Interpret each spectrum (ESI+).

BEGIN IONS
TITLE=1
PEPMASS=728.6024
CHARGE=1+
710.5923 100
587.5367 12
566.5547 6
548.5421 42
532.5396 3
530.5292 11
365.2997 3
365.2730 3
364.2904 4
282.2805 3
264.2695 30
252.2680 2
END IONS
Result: C42H82NO8+; most likely C42H81NO8 as [M+H]+. No structure assigned. Likely class: Sphingolipids. Confidence 0.99. It comes off at 6.8 min.
Annotated peaks: m/z 264.2695 C18H34N+ | m/z 530.5292 C36H68NO+ (loss of C6H14O7) | m/z 548.5421 C36H70NO2+ (loss of C6H12O6) | m/z 587.5367 C39H71O3+ (loss of C3H11NO5) | m/z 710.5923 C42H80NO7+ (loss of H2O)

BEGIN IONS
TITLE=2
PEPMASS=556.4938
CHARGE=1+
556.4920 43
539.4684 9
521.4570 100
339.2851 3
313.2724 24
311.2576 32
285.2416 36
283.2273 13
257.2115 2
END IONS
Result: Lipid: DG 30:1 (C33H62O5, [M+NH4]+). It comes off at 6.9 min.
Annotated peaks: m/z 283.2273 C17H31O3+ | m/z 285.2416 C17H33O3+ | m/z 311.2576 C19H35O3+ | m/z 313.2724 C19H37O3+ | m/z 521.4570 C33H61O4+ (loss of H2O + NH3) | m/z 539.4684 C33H63O5+ (loss of NH3) | m/z 556.4920 precursor

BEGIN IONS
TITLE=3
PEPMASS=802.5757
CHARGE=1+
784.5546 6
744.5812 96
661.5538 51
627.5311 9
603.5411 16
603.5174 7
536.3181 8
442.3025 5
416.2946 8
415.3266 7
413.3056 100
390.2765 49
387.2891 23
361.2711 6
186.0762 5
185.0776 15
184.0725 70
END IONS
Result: The ion is C47H81NO7P+. Likely class: Glycerophospholipids. Confidence 0.98. It comes off at 6.9 min.
Annotated peaks: m/z 184.0725 C5H15NO4P+ | m/z 387.2891 C25H39O3+ | m/z 390.2765 C20H41NO4P+ | m/z 413.3056 C27H41O3+ | m/z 416.2946 C29H38NO+ | m/z 627.5311 C41H71O4+ (loss of C6H10NO3P) | m/z 661.5538 C45H73O3+ (loss of C2H8NO4P) | m/z 744.5812 C46H81O5P+•

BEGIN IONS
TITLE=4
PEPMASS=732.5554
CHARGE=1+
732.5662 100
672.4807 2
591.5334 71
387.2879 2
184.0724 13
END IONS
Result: The ion is C40H79NO8P+. Likely class: Glycerophospholipids. Confidence 1.00. It comes off at 7.1 min.
Annotated peaks: m/z 184.0724 C5H15NO4P+ | m/z 591.5334 C38H71O4+ (loss of C2H8NO4P)

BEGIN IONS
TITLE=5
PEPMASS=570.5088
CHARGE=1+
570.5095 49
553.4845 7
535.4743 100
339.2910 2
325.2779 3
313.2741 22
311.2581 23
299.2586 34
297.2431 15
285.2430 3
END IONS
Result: [M+NH4]+ of DG 31:1, C34H64O5 (rule-based lipid annotation). Only the total of carbons and double bonds is known. It comes off at 7.2 min.
Annotated peaks: m/z 297.2431 C18H33O3+ | m/z 299.2586 C18H35O3+ | m/z 311.2581 C19H35O3+ | m/z 313.2741 C19H37O3+ | m/z 535.4743 C34H63O4+ (loss of H2O + NH3) | m/z 553.4845 C34H65O5+ (loss of NH3) | m/z 570.5095 precursor

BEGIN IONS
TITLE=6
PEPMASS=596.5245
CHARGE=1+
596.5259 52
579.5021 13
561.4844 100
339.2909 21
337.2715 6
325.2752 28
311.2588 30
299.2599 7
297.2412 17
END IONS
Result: The ion is C36H70NO5+. Likely class: Glycerolipids. Confidence 1.00. It comes off at 7.3 min.
Annotated peaks: m/z 297.2412 C18H33O3+ | m/z 311.2588 C19H35O3+ | m/z 325.2752 C23H35N+• | m/z 561.4844 C36H65O4+ (loss of H2O + NH3) | m/z 596.5259 precursor

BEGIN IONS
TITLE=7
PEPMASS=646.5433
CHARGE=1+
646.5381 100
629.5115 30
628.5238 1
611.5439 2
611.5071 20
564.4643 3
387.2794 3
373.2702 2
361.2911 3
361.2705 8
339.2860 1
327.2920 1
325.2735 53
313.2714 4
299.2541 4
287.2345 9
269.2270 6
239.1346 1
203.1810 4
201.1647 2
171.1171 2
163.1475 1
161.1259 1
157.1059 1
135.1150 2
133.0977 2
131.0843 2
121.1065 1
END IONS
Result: Lipid: DG 17:1_20:4 (C40H68O5, [M+NH4]+). It comes off at 7.4 min.
Annotated peaks: m/z 171.1171 C13H15+ | m/z 269.2270 C20H29+ | m/z 325.2735 C20H37O3+ | m/z 564.4643 C34H62NO5+ (loss of C6H10) | m/z 629.5115 C40H69O5+ (loss of NH3) | m/z 646.5381 precursor

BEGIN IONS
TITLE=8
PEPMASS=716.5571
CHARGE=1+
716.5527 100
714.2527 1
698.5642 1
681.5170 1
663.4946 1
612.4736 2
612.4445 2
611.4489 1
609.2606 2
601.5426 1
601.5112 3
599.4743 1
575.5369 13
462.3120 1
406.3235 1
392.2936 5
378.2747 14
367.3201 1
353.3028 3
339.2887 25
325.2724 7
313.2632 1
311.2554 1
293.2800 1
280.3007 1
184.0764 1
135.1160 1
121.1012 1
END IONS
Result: Level 3: C40H78NO7P | [M+H]+ | PE O-35:2 or isomer. Compound class: ether phosphatidylethanolamine. It comes off at 7.4 min.
Annotated peaks: m/z 280.3007 C19H38N+ | m/z 325.2724 C20H37O3+ | m/z 339.2887 C21H39O3+ | m/z 353.3028 C22H41O3+ | m/z 378.2747 C19H41NO4P+ | m/z 575.5369 C38H71O3+ (loss of C2H8NO4P) | m/z 716.5527 precursor

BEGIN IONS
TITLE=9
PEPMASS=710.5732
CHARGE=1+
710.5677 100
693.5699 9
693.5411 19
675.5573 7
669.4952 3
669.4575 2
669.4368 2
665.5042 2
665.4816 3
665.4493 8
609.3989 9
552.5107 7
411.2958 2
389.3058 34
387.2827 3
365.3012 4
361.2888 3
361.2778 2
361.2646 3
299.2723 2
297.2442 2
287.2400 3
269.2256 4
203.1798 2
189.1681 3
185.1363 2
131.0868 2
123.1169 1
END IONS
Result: The ion is C45H76NO5+. Likely class: Glycerolipids. Confidence 0.95. It comes off at 7.6 min.
Annotated peaks: m/z 123.1169 C9H15+ | m/z 203.1798 C15H23+ | m/z 269.2256 C20H29+ | m/z 299.2723 C22H35+ | m/z 361.2888 C27H37+ | m/z 389.3058 C25H41O3+ | m/z 675.5573 C45H73NO3+• | m/z 693.5411 C45H73O5+ (loss of NH3) | m/z 693.5699 C45H75NO4+• | m/z 710.5677 precursor

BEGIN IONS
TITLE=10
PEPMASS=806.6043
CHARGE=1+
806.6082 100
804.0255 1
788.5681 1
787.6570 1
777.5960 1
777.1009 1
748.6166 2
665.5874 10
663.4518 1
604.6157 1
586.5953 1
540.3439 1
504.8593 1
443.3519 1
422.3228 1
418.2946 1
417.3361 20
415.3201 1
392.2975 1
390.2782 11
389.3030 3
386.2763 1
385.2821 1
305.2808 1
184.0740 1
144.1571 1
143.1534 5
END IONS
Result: The ion is C47H85NO7P+. Likely class: Glycerophospholipids. Confidence 0.99. It comes off at 7.6 min.
Annotated peaks: m/z 184.0740 C5H15NO4P+ | m/z 389.3030 C25H41O3+ | m/z 415.3201 C27H43O3+ | m/z 417.3361 C27H45O3+ | m/z 418.2946 C25H40NO4+ | m/z 443.3519 C29H47O3+ | m/z 540.3439 C29H51NO6P+ | m/z 665.5874 C45H77O3+ (loss of C2H8NO4P) | m/z 806.6082 precursor

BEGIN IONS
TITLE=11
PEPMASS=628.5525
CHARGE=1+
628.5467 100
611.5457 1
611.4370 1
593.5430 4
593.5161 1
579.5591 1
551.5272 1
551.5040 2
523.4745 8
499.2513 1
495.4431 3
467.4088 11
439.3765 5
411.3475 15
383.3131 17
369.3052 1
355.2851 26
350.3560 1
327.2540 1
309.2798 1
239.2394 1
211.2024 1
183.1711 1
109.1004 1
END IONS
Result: The ion is C37H74NO6+. Likely class: Glycerolipids. Confidence 1.00. It comes off at 8.3 min.
Annotated peaks: m/z 309.2798 C20H37O2+ | m/z 355.2851 C21H39O4+ | m/z 411.3475 C25H47O4+ | m/z 439.3765 C27H51O4+ (loss of C10H23NO2) | m/z 467.4088 C29H55O4+ (loss of C8H19NO2) | m/z 523.4745 C36H61NO+• | m/z 551.5040 C35H67O4+ (loss of C2H7NO2) | m/z 628.5467 precursor

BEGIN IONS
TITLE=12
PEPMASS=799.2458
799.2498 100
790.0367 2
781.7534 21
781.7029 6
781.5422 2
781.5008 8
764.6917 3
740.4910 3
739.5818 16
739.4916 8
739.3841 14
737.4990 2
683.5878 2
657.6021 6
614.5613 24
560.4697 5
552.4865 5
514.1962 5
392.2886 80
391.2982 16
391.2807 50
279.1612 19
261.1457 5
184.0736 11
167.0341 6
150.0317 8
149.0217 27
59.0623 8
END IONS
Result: Unassigned. It comes off at 8.6 min.

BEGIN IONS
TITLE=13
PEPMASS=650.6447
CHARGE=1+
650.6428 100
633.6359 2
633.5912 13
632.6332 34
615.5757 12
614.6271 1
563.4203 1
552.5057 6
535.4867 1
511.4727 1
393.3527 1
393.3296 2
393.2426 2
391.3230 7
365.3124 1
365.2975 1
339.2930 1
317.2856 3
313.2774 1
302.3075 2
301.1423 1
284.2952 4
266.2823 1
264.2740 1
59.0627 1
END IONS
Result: C42H84NO3+; most likely C42H83NO3 as [M+H]+. No structure assigned. Likely class: Sphingolipids. Confidence 0.97. It comes off at 8.7 min.
Annotated peaks: m/z 284.2952 C18H38NO+ | m/z 632.6332 C42H82NO2+ (loss of H2O) | m/z 650.6428 precursor

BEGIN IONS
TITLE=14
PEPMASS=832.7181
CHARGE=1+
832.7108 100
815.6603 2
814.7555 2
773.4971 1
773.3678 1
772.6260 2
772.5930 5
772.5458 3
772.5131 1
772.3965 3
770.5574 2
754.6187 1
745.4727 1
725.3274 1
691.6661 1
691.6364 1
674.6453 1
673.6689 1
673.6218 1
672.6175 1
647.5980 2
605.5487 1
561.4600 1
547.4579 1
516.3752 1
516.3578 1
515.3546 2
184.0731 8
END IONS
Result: ether phosphatidylcholine; PC O-40:0; C48H98NO7P; [M+H]+. It comes off at 8.9 min.
Annotated peaks: m/z 184.0731 C5H15NO4P+ | m/z 691.6364 C41H88O5P+ (loss of C7H11NO2) | m/z 832.7108 precursor

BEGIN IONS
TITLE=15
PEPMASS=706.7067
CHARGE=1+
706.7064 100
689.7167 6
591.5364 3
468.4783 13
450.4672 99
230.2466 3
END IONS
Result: The ion is C46H92NO3+. Likely class: Fatty Acyls. Confidence 0.95. It comes off at 9.9 min.
Annotated peaks: m/z 450.4672 C30H60NO+ | m/z 468.4783 C30H62NO2+ | m/z 706.7064 precursor

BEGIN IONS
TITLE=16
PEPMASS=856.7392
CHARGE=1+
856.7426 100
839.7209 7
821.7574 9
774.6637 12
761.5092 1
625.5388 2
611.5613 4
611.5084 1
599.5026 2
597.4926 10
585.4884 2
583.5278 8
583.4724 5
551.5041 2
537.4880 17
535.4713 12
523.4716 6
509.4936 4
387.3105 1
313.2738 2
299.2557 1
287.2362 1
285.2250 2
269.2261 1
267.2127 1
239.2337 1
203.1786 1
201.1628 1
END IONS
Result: The ion is C54H98NO6+. Likely class: Glycerolipids. Confidence 0.99. It comes off at 10.0 min.
Annotated peaks: m/z 201.1628 C15H21+ | m/z 269.2261 C20H29+ | m/z 287.2362 C20H31O+ | m/z 313.2738 C19H37O3+ | m/z 509.4936 C33H65O3+ | m/z 523.4716 C33H63O4+ | m/z 535.4713 C34H63O4+ | m/z 537.4880 C34H65O4+ | m/z 551.5041 C35H67O4+ | m/z 583.4724 C38H63O4+ | m/z 583.5278 C36H71O5+ | m/z 585.4884 C38H65O4+ | m/z 599.5026 C39H67O4+ | m/z 611.5613 C38H75O5+ | m/z 625.5388 C38H73O6+ | m/z 774.6637 C48H88NO6+ (loss of C6H10) | m/z 856.7426 precursor

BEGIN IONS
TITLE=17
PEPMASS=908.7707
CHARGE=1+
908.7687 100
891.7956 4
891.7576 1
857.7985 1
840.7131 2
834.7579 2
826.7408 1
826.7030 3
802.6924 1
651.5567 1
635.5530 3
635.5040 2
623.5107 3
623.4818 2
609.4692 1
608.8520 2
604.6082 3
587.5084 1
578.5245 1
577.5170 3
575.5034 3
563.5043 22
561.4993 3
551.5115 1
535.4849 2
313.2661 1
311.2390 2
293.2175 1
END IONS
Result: C58H102NO6+; most likely C58H98O6 as [M+NH4]+. No structure assigned. Likely class: Glycerolipids. Confidence 0.98. It comes off at 10.2 min.
Annotated peaks: m/z 535.4849 C38H63O+ | m/z 563.5043 C36H67O4+ | m/z 575.5034 C37H67O4+ | m/z 577.5170 C37H69O4+ | m/z 623.5107 C37H69NO6+• | m/z 635.5040 C42H67O4+ | m/z 651.5567 C40H75O6+ | m/z 802.6924 C50H92NO6+ (loss of C8H10) | m/z 826.7408 C57H96NO2+ (loss of CH6O4) | m/z 908.7687 precursor

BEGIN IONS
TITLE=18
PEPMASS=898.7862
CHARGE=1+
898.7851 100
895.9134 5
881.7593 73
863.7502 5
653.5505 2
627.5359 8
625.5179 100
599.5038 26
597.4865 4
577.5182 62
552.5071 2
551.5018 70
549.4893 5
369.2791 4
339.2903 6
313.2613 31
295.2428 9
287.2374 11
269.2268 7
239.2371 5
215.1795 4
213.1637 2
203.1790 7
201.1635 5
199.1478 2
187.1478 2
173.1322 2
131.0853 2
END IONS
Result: The ion is C57H104NO6+. Likely class: Glycerolipids. Confidence 1.00. It comes off at 10.3 min.
Annotated peaks: m/z 201.1635 C15H21+ | m/z 203.1790 C15H23+ | m/z 215.1795 C16H23+ | m/z 239.2371 C16H31O+ | m/z 269.2268 C20H29+ | m/z 287.2374 C20H31O+ | m/z 295.2428 C22H31+ | m/z 339.2903 C21H39O3+ | m/z 369.2791 C25H37O2+ | m/z 551.5018 C35H67O4+ | m/z 577.5182 C37H69O4+ | m/z 599.5038 C39H67O4+ | m/z 625.5179 C41H69O4+ | m/z 627.5359 C41H71O4+ | m/z 863.7502 C57H99O5+ (loss of H2O + NH3) | m/z 881.7593 C57H101O6+ (loss of NH3) | m/z 898.7851 precursor

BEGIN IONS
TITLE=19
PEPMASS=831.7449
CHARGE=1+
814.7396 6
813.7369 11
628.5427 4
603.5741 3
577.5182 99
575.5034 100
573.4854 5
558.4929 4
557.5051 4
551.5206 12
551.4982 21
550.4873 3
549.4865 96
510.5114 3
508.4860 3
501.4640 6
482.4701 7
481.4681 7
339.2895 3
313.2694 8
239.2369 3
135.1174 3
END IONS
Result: C53H99O6+; most likely C53H98O6 as [M+H]+. No structure assigned. Likely class: Glycerolipids. Confidence 0.95. It comes off at 10.4 min.
Annotated peaks: m/z 501.4640 C34H61O2+ | m/z 549.4865 C35H65O4+ | m/z 573.4854 C37H65O4+ | m/z 575.5034 C37H67O4+ | m/z 577.5182 C37H69O4+

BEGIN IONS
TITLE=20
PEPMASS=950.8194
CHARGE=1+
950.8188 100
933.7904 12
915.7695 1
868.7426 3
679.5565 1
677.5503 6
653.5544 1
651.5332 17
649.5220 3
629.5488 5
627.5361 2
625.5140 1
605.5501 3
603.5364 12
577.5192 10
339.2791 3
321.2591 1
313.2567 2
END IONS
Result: The ion is C61H108NO6+. Likely class: Glycerolipids. Confidence 1.00. It comes off at 10.4 min.
Annotated peaks: m/z 577.5192 C37H69O4+ | m/z 605.5501 C39H73O4+ | m/z 627.5361 C41H71O4+ | m/z 629.5488 C41H73O4+ | m/z 651.5332 C43H71O4+ | m/z 677.5503 C45H73O4+ | m/z 868.7426 C55H98NO6+ (loss of C6H10) | m/z 933.7904 C61H105O6+ (loss of NH3) | m/z 950.8188 precursor

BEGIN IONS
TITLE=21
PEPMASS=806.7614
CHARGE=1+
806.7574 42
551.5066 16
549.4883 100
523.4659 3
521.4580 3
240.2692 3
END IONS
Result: Ion formula probably C51H100NO5+. It comes off at 10.7 min.
Annotated peaks: m/z 549.4883 C35H65O4+ | m/z 806.7574 precursor

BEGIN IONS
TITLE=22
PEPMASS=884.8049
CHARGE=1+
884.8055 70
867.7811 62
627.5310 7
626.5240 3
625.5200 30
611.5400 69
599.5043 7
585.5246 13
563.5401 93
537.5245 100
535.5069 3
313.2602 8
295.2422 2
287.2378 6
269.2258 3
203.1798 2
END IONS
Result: C57H106NO5+; most likely C57H102O5 as [M+NH4]+. No structure assigned. Likely class: Glycerolipids. Confidence 0.99. It comes off at 10.7 min.
Annotated peaks: m/z 287.2378 C20H31O+ | m/z 537.5245 C35H69O3+ | m/z 563.5401 C37H71O3+ | m/z 585.5246 C39H69O3+ | m/z 599.5043 C39H67O4+ | m/z 611.5400 C41H71O3+ | m/z 627.5310 C41H71O4+ | m/z 867.7811 C57H103O5+ (loss of NH3) | m/z 884.8055 precursor

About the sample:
Sample origin: Mus musculus
Run details: material: macrophages; method: QTOF positive mode; genotype: RAGE knockout; treatment: adipocyte conditioned medium, palmitate + oleate
Title: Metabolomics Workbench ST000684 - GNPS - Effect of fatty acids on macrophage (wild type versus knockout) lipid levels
